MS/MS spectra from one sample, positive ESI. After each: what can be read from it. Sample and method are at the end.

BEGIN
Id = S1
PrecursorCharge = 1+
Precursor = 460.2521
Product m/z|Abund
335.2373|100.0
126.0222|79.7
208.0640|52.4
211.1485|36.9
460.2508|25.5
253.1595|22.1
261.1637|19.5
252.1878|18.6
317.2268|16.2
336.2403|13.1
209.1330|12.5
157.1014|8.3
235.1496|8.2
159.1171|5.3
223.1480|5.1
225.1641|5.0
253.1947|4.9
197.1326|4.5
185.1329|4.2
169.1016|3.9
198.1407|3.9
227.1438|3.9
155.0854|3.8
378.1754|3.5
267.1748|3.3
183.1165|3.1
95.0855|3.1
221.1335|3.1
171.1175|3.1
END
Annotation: Tentative composition C26H38NO4S+. (p = 0.53). Observed at 3.6 min.
Fragment ions: m/z 460.2508 precursor; m/z 335.2373 C24H31O+ (loss of C2H7NO3S); m/z 317.2268 C24H29+ (loss of C2H9NO4S); m/z 261.1637 C20H21+ (loss of C6H17NO4S); m/z 253.1947 C19H25+; m/z 253.1595 C18H21O+; m/z 252.1878 C19H24+•; m/z 225.1641 C17H21+; m/z 223.1480 C17H19+; m/z 211.1485 C16H19+; m/z 209.1330 C16H17+; m/z 208.0640 C7H14NO4S+; m/z 197.1326 C15H17+; m/z 185.1329 C14H17+; m/z 159.1171 C12H15+; m/z 157.1014 C12H13+; m/z 126.0222 C2H8NO3S+

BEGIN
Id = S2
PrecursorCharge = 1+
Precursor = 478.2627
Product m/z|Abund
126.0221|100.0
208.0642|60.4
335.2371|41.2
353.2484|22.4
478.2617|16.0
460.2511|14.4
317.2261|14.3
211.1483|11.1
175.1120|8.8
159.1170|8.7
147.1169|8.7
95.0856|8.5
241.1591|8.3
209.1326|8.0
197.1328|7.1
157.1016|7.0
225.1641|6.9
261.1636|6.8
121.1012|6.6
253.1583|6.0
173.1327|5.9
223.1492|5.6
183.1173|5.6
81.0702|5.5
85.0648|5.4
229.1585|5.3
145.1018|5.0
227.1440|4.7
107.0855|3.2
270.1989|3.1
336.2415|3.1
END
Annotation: Ion formula C26H40NO5S+; adduct and structure open. Likely class: Steroids and steroid derivatives. (p = 1.00). Observed at 3.6 min.
Fragment ions: m/z 478.2617 precursor; m/z 460.2511 C26H38NO4S+ (loss of H2O); m/z 353.2484 C24H33O2+ (loss of C2H7NO3S); m/z 335.2371 C24H31O+ (loss of C2H9NO4S); m/z 317.2261 C24H29+ (loss of C2H11NO5S); m/z 261.1636 C20H21+; m/z 253.1583 C18H21O+; m/z 241.1591 C17H21O+; m/z 229.1585 C16H21O+; m/z 227.1440 C16H19O+; m/z 225.1641 C17H21+; m/z 223.1492 C17H19+; m/z 211.1483 C16H19+; m/z 209.1326 C16H17+; m/z 208.0642 C7H14NO4S+; m/z 197.1328 C15H17+; m/z 183.1173 C14H15+; m/z 175.1120 C12H15O+; m/z 173.1327 C13H17+; m/z 159.1170 C12H15+; m/z 157.1016 C12H13+; m/z 147.1169 C11H15+; m/z 145.1018 C11H13+; m/z 126.0221 C2H8NO3S+; m/z 121.1012 C9H13+; m/z 95.0856 C7H11+; m/z 85.0648 C5H9O+; m/z 81.0702 C6H9+

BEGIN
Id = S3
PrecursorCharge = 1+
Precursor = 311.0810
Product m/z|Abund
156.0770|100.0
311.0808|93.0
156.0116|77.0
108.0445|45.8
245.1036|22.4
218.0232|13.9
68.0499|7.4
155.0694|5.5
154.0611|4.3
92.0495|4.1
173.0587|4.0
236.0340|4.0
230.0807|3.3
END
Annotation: Putatively Sulfadimethoxine (C12H14N4O4S, [M+H]+): COc1cc(NS(=O)(=O)c2ccc(N)cc2)nc(OC)n1 No standard was run, so an isomer is possible. (Benzenoids / Benzene and substituted derivatives). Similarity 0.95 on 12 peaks. Observed at 3.5 min.
Fragment ions: m/z 311.0808 precursor; m/z 245.1036 C12H13N4O2+ (loss of H2O2S); m/z 218.0232 C6H8N3O4S+ (piece *S(=O)(=O)Nc1cc(OC)nc(OC)n1); m/z 156.0770 C6H10N3O2+ (piece *Nc1cc(OC)nc(OC)n1); m/z 156.0116 C6H6NO2S+ (piece *S(=O)(=O)c1ccc(N)cc1); m/z 154.0611 C6H8N3O2+ (piece *Nc1cc(OC)nc(OC)n1); m/z 108.0445 C6H6NO+; m/z 92.0495 C6H6N+ (piece *c1ccc(N)cc1)

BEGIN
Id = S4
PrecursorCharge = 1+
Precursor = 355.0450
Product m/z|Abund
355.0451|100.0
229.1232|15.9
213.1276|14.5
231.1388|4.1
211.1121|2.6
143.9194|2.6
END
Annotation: No confident match or formula. Observed at 3.6 min.

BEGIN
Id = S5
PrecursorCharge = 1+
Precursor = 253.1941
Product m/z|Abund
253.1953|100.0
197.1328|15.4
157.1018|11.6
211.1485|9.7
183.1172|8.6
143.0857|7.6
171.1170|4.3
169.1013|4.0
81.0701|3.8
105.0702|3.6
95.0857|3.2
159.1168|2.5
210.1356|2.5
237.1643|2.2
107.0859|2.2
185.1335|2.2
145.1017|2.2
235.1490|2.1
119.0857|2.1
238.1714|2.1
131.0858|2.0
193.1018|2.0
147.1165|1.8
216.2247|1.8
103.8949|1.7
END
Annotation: Ion formula C19H25+; adduct and structure open. (p = 1.00). Observed at 3.7 min.
Fragment ions: m/z 253.1953 precursor; m/z 238.1714 C18H22+•; m/z 237.1643 C18H21+ (loss of CH4); m/z 211.1485 C16H19+ (loss of C3H6); m/z 197.1328 C15H17+ (loss of C4H8); m/z 185.1335 C14H17+ (loss of C5H8); m/z 183.1172 C14H15+ (loss of C5H10); m/z 171.1170 C13H15+ (loss of C6H10); m/z 169.1013 C13H13+ (loss of C6H12); m/z 159.1168 C12H15+ (loss of C7H10); m/z 157.1018 C12H13+ (loss of C7H12); m/z 147.1165 C11H15+ (loss of C8H10); m/z 145.1017 C11H13+ (loss of C8H12); m/z 143.0857 C11H11+ (loss of C8H14); m/z 131.0858 C10H11+ (loss of C9H14); m/z 119.0857 C9H11+ (loss of C10H14); m/z 107.0859 C8H11+ (loss of C11H14); m/z 105.0702 C8H9+ (loss of C11H16); m/z 95.0857 C7H11+ (loss of C12H14); m/z 81.0701 C6H9+ (loss of C13H16)

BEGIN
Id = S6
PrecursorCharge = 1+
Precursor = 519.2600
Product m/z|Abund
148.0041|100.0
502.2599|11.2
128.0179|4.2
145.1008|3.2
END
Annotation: Unknown. Observed at 3.7 min.

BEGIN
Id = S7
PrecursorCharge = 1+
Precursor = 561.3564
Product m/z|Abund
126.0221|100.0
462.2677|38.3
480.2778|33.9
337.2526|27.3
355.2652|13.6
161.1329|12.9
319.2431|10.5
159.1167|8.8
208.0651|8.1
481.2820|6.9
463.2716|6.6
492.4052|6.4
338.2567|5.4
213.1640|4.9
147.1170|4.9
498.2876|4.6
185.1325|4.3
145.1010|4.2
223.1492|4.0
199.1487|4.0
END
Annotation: Tentative composition C28H53N2O7S+. Likely class: Steroids and steroid derivatives. (p = 0.68). Observed at 3.7 min.
Chance of each structure for C28H49NO7S [M+NH4]+: 10% CCC1C(O)C2C3CCC(C(C)CCC(=O)NCCS(=O)(=O)O)C3(C)CC(O)C2C2(C)CCC(O)CC12; 6% COC1(OC)CCC2(C)C(CC(O)C3C2CCC2(C)C(C(C)CCC(=O)NCCS(=O)(=O)O)CCC32)C1 (in silico); 84% none of these
Fragment ions: m/z 498.2876 C26H44NO6S+ (loss of C2H9NO); m/z 480.2778 C26H42NO5S+ (loss of C2H11NO2); m/z 462.2677 C26H40NO4S+ (loss of C2H13NO3); m/z 337.2526 C16H37N2O3S+; m/z 223.1492 C17H19+; m/z 213.1640 C16H21+; m/z 199.1487 C15H19+; m/z 185.1325 C14H17+; m/z 161.1329 C12H17+; m/z 159.1167 C12H15+; m/z 147.1170 C11H15+; m/z 145.1010 C11H13+; m/z 126.0221 C2H8NO3S+

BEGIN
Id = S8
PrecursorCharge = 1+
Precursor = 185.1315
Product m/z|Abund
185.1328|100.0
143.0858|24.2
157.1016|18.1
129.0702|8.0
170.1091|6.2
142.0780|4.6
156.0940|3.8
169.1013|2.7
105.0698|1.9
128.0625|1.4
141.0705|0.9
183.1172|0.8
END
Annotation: Ion formula C14H17+; adduct and structure open. (p = 1.00). Observed at 3.7 min.
Chance of each structure: 30% Chamazulene, CCc1ccc(C)c2ccc(C)c-2c1 as [M+H]+; 4% CC1=CC2=C(C)C3(CC3)C(C)C(O)C2=C1 as [M+H-H2O]+; 66% none of these
Fragment ions: m/z 185.1328 precursor; m/z 170.1091 C13H14+•; m/z 169.1013 C13H13+ (loss of CH4); m/z 157.1016 C12H13+ (loss of C2H4); m/z 156.0940 C12H12+•; m/z 143.0858 C11H11+ (loss of C3H6); m/z 142.0780 C11H10+•; m/z 129.0702 C10H9+ (loss of C4H8); m/z 105.0698 C8H9+ (loss of C6H8)

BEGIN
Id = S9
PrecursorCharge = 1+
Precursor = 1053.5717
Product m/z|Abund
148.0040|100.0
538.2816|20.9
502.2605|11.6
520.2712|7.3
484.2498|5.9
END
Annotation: Ion formula C52H90N2NaO14S2+; adduct and structure open. Likely class: Steroids and steroid derivatives. (p = 1.00). Observed at 3.7 min.
Chance of each structure for C26H45NO7S [2M+Na]+: 13% taurohyocholic acid, CC(CCC(=O)NCCS(=O)(=O)O)C1CCC2C3C(O)C(O)C4CC(O)CCC4(C)C3CCC12C; 7% Taurocholic acid, CC(CCC(=O)NCCS(=O)(=O)O)C1CCC2C3C(O)CC4CC(O)CCC4(C)C3CC(O)C12C; 80% none of these

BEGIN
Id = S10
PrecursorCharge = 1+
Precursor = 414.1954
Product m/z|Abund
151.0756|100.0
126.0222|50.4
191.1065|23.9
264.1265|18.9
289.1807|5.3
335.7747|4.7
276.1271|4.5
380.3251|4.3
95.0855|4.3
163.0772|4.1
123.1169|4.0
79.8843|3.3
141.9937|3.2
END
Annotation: C20H32NO6S+; most likely C20H31NO6S as [M+H]+. No structure assigned. Likely class: Benzopyrans. (p = 0.98). Observed at 3.5 min.
Chance of each structure for C20H31NO6S [M+H]+: 21% Cc1c(O)cc2c(c1C)OC(C)(CCCC(C)C(=O)NCCS(=O)(=O)O)CC2 (in silico); 79% none of these
Fragment ions: m/z 289.1807 C18H25O3+ (loss of C2H7NO3S); m/z 276.1271 C12H22NO4S+ (loss of C8H10O2); m/z 264.1265 C11H22NO4S+ (loss of C9H10O2); m/z 191.1065 C12H15O2+; m/z 151.0756 C9H11O2+; m/z 126.0222 C2H8NO3S+; m/z 95.0855 C7H11+

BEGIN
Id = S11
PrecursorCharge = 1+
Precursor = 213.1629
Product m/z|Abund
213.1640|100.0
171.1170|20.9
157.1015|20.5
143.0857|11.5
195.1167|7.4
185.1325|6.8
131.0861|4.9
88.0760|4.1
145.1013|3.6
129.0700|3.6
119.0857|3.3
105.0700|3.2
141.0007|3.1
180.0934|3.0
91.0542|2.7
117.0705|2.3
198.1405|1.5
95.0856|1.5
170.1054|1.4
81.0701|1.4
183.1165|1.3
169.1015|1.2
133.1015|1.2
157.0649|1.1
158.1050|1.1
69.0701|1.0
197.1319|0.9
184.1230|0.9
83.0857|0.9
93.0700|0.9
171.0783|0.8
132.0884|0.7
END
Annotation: Ion formula C16H21+; adduct and structure open. (p = 1.00). Observed at 3.7 min.
Fragment ions: m/z 213.1640 precursor; m/z 197.1319 C15H17+ (loss of CH4); m/z 185.1325 C14H17+ (loss of C2H4); m/z 183.1165 C14H15+ (loss of C2H6); m/z 171.1170 C13H15+ (loss of C3H6); m/z 169.1015 C13H13+ (loss of C3H8); m/z 157.1015 C12H13+ (loss of C4H8); m/z 145.1013 C11H13+ (loss of C5H8); m/z 143.0857 C11H11+ (loss of C5H10); m/z 133.1015 C10H13+ (loss of C6H8); m/z 131.0861 C10H11+ (loss of C6H10); m/z 129.0700 C10H9+ (loss of C6H12); m/z 119.0857 C9H11+ (loss of C7H10); m/z 117.0705 C9H9+ (loss of C7H12); m/z 105.0700 C8H9+ (loss of C8H12); m/z 95.0856 C7H11+ (loss of C9H10); m/z 93.0700 C7H9+ (loss of C9H12); m/z 91.0542 C7H7+ (loss of C9H14); m/z 83.0857 C6H11+ (loss of C10H10); m/z 81.0701 C6H9+ (loss of C10H12); m/z 69.0701 C5H9+ (loss of C11H12)

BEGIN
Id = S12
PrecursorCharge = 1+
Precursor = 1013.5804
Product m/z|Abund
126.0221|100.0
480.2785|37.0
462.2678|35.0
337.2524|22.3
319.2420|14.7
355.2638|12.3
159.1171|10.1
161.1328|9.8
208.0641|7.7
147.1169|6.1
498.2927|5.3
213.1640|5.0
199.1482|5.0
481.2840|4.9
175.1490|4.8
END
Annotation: Ion formula C52H89N2O13S2+; adduct and structure open. Another ion of the same compound would help confirm this. (p = 0.98). Observed at 3.7 min.
Fragment ions: m/z 480.2785 C26H42NO5S+; m/z 462.2678 C26H40NO4S+; m/z 355.2638 C24H35O2+; m/z 213.1640 C16H21+; m/z 208.0641 C7H14NO4S+; m/z 199.1482 C15H19+; m/z 175.1490 C13H19+; m/z 161.1328 C12H17+; m/z 159.1171 C12H15+; m/z 147.1169 C11H15+; m/z 126.0221 C2H8NO3S+

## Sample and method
Source: Mus musculus
Acquired on: Q Exactive
Run details: material: gallbladder; method: reverse phase C18, positive ESI, Q Exactive; extract: methanol-water (1:1)
Dataset: ABX 3D Mouse Plates 1-16
Accession: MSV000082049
